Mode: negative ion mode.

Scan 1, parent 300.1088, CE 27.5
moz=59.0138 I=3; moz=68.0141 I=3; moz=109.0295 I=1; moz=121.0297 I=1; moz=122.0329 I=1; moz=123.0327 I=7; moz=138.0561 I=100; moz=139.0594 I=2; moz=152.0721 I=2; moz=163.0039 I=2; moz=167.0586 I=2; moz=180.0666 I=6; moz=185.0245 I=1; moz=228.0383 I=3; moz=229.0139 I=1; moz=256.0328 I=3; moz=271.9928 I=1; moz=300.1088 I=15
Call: Composition C13H18NO7-; not identified further.

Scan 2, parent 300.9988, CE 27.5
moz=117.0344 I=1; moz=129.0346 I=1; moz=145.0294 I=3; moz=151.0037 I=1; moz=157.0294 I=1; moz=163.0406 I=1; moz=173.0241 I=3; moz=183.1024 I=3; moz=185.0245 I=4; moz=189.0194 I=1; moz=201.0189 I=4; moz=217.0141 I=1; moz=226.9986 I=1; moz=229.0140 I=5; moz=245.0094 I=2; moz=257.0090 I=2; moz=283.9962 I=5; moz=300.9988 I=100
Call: Neutral formula C14H6O8 ([M-H]-); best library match Ellagic acid, SMILES O=c1oc2c(O)c(O)cc3c(=O)oc4c(O)c(O)cc1c4c23.

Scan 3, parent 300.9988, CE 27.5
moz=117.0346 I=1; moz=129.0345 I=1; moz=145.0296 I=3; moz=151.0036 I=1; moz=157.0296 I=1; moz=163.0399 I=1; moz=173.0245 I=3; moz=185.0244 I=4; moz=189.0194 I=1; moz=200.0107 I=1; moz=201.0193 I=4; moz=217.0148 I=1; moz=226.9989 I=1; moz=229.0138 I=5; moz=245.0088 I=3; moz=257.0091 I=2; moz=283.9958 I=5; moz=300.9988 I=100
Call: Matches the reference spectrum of Ellagic acid. Formula C14H6O8, ion [M-H]-, structure O=c1oc2c(O)c(O)cc3c(=O)oc4c(O)c(O)cc1c4c23.

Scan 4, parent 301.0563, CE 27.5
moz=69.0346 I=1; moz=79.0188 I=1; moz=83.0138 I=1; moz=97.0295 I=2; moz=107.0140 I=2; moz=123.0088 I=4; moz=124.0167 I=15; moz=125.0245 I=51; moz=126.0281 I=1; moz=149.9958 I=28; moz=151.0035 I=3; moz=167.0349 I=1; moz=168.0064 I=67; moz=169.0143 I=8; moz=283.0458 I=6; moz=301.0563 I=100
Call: Fragments: 283.0458 C12H11O8-, 169.0143 C7H5O5-, 125.0245 C6H5O3-. Likely formula C12H14O9 ([M-H]-, ion C12H13O9-).

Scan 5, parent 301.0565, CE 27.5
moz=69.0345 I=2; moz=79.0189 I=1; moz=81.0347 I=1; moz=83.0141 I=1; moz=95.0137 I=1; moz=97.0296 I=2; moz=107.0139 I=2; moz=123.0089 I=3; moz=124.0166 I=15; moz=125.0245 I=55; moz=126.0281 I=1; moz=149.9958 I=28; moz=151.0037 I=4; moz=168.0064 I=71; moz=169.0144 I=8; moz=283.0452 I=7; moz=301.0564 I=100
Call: Main product ions: 169.0144 C7H5O5-, 125.0245 C6H5O3-. Likely formula C12H14O9 ([M-H]-, ion C12H13O9-).

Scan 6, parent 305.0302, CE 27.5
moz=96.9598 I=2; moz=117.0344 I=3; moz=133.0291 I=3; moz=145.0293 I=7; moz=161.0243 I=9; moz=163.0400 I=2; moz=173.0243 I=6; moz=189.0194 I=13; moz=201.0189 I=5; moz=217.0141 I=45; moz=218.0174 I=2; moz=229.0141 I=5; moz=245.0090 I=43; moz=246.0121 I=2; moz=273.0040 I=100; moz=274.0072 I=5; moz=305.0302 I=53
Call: Fragment formulas: 161.0243 C9H5O3-, 145.0293 C9H5O2-. Composition C14H9O8-; not identified further.

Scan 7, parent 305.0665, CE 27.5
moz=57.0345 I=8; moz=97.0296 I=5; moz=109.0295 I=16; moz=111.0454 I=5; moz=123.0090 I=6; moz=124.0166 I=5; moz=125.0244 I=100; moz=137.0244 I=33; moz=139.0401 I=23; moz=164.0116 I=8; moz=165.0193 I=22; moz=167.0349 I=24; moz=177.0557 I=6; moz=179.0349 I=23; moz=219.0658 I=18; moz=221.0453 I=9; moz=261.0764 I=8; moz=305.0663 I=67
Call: [M-H]- of Epigallocatechin (C15H14O7); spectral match. Oc1cc(O)c2c(c1)OC(c1cc(O)c(O)c(O)c1)C(O)C2.

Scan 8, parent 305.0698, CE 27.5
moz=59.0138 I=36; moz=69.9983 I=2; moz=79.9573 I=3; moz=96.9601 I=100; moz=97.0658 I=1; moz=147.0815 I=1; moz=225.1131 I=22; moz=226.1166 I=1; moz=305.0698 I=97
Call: Composition C12H17O7S-; not identified further.

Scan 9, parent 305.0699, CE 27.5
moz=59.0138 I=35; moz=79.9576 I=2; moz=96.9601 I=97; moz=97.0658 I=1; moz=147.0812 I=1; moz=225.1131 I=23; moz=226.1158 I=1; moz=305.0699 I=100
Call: Peaks explained: 96.9601 HO4S-, 59.0138 C2H3O2-. Composition C12H17O7S-; not identified further.

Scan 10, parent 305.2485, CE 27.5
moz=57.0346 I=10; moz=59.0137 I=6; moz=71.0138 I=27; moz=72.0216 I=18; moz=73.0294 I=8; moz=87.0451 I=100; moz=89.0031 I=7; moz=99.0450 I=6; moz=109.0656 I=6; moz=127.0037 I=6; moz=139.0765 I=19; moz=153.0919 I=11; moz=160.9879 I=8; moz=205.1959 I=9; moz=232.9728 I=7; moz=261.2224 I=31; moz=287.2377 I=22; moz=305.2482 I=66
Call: Likely formula C20H34O2 ([M-H]-, ion C20H33O2-).
Candidates for C20H34O2 [M-H]-, with the chance of each: CC1=CCC(O)C(C)(O)CC=C(C(C)C)CCC(C)=CCC1 0.11; none of these 0.89

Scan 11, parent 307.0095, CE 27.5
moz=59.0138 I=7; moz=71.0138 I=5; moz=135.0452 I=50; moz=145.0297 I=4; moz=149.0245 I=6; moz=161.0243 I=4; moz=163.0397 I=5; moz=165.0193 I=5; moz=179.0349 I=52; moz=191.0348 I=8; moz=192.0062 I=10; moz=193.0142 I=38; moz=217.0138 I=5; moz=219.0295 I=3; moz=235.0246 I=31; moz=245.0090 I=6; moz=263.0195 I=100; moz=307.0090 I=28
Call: Likely formula C13H8O9 ([M-H]-, ion C13H7O9-).

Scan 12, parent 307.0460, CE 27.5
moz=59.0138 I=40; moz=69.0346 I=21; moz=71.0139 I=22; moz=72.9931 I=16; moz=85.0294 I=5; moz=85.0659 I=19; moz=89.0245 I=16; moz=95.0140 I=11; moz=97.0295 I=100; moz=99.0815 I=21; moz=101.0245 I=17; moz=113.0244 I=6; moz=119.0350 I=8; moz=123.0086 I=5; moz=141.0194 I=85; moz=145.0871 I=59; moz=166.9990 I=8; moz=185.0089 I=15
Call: Fragment formulas: 141.0194 C6H5O4-, 97.0295 C5H5O2-, 71.0139 C3H3O2-, 59.0138 C2H3O2-. Likely formula C14H12O8 ([M-H]-, ion C14H11O8-).

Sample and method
Source given for the study: Rosa multiflora
Instrument: Q Exactive
Study: Reference metabolome of Rosa multiflora, several tissues, redundant spectra removed
